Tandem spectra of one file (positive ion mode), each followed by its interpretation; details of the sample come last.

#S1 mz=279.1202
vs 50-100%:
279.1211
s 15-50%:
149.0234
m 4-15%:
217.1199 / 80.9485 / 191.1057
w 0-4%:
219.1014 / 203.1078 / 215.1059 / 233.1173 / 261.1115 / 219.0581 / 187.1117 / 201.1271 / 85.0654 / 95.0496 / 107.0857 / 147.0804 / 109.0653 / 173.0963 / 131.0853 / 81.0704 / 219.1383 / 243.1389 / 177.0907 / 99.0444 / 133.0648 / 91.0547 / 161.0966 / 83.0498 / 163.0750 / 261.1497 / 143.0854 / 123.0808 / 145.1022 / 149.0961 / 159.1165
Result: Likely formula C13H20O5 ([M+Na]+, ion C13H20NaO5+). (p = 0.97). Elutes at 5.2 min.
Peak assignments: 279.1211 C13H20NaO5+ (precursor); 219.1014 C13H15O3+; 217.1199 C12H18NaO2+; 203.1078 C13H15O2+; 187.1117 C13H15O+; 177.0907 C11H13O2+; 173.0963 C12H13O+; 163.0750 C10H11O2+; 161.0966 C11H13O+; 159.1165 C12H15+; 149.0961 C10H13O+; 149.0234 C8H5O3+; 147.0804 C10H11O+; 145.1022 C11H13+; 143.0854 C11H11+; 133.0648 C9H9O+; 131.0853 C10H11+; 123.0808 C8H11O+; 109.0653 C7H9O+; 107.0857 C8H11+; 99.0444 C5H7O2+; 95.0496 C6H7O+; 91.0547 C7H7+; 85.0654 C5H9O+; 83.0498 C5H7O+; 81.0704 C6H9+

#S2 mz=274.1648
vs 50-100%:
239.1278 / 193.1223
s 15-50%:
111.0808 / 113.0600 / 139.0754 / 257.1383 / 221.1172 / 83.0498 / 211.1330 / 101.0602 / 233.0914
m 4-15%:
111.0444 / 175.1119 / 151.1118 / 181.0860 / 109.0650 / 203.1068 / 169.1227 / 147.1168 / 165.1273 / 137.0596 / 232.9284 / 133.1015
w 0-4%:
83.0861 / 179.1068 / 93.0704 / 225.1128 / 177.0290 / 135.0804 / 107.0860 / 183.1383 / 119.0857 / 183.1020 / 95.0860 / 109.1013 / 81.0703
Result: The ion is C13H24NO5+. (p = 1.00). Elutes at 5.1 min.
Peak assignments: 257.1383 C13H21O5+; 239.1278 C13H19O4+; 221.1172 C13H17O3+; 211.1330 C12H19O3+; 203.1068 C13H15O2+; 193.1223 C12H17O2+; 181.0860 C10H13O3+; 175.1119 C12H15O+; 169.1227 C10H17O2+; 165.1273 C11H17O+; 151.1118 C10H15O+; 147.1168 C11H15+; 139.0754 C8H11O2+; 137.0596 C8H9O2+; 133.1015 C10H13+; 113.0600 C6H9O2+; 111.0808 C7H11O+; 111.0444 C6H7O2+; 109.0650 C7H9O+; 101.0602 C5H9O2+; 83.0498 C5H7O+

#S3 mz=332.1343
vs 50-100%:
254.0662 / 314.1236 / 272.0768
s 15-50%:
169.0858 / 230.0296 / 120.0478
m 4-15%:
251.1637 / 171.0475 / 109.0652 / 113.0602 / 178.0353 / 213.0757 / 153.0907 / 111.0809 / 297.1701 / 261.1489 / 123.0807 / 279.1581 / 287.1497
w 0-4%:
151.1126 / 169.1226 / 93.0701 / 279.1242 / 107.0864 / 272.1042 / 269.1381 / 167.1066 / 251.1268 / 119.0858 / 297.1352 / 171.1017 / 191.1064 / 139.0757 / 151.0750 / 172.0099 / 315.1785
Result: The ion is best explained as C14H22NO8+. Elutes at 5.1 min.
Peak assignments: 314.1236 C14H20NO7+; 272.0768 C11H14NO7+; 254.0662 C11H12NO6+; 230.0296 C8H8NO7+; 213.0757 C10H13O5+; 178.0353 C5H8NO6+; 169.0858 C9H13O3+; 153.0907 C9H13O2+; 123.0807 C8H11O+; 113.0602 C6H9O2+; 111.0809 C7H11O+; 109.0652 C7H9O+

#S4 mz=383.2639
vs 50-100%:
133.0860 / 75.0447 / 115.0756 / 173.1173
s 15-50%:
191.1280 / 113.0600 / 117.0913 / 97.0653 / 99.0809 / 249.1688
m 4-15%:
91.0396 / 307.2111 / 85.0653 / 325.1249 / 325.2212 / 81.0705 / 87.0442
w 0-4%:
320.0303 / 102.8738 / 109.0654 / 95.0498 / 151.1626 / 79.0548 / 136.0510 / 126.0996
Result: Likely formula C18H38O8 ([M+H]+, ion C18H39O8+). Class: Organooxygen compounds. (p = 0.95). Elutes at 5.2 min.
Peak assignments: 191.1280 C9H19O4+; 173.1173 C9H17O3+; 133.0860 C6H13O3+; 117.0913 C6H13O2+; 115.0756 C6H11O2+; 113.0600 C6H9O2+; 99.0809 C6H11O+; 97.0653 C6H9O+; 91.0396 C3H7O3+; 87.0442 C4H7O2+; 85.0653 C5H9O+; 81.0705 C6H9+; 75.0447 C3H7O2+

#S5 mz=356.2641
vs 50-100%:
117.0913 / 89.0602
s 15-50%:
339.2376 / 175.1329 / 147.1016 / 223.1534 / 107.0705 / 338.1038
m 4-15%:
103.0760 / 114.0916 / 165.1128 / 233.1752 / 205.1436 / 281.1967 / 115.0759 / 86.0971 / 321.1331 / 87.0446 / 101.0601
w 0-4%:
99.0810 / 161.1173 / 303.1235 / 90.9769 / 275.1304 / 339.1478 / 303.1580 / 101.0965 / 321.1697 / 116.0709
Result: Likely formula C16H34O7 ([M+NH4]+, ion C16H38NO7+). Class: Organooxygen compounds. (p = 0.99). Elutes at 5.1 min.
Candidates for C16H34O7 [M+NH4]+, with the chance of each: CC(CO)OCC(C)OCC(C)OCC(C)OCCOCCO (in silico) 14%; CC(O)COC(C)COC(C)COC(C)COCCOCCO 11%; OCCCOCCCOCCCOCCCOCCOCCO (in silico) 3%; other 72%
Peak assignments: 339.2376 C16H35O7+; 281.1967 C13H29O6+; 175.1329 C9H19O3+; 165.1128 C7H17O4+; 147.1016 C7H15O3+; 117.0913 C6H13O2+; 115.0759 C6H11O2+; 107.0705 C4H11O3+; 103.0760 C5H11O2+; 101.0601 C5H9O2+; 89.0602 C4H9O2+; 87.0446 C4H7O2+

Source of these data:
Mass spectrometer: Q Exactive
Method: C18 reverse phase, Q Exactive
Run type: blank
Title: DOM samples from Aruba 2019
Tags: dissolved organic matter
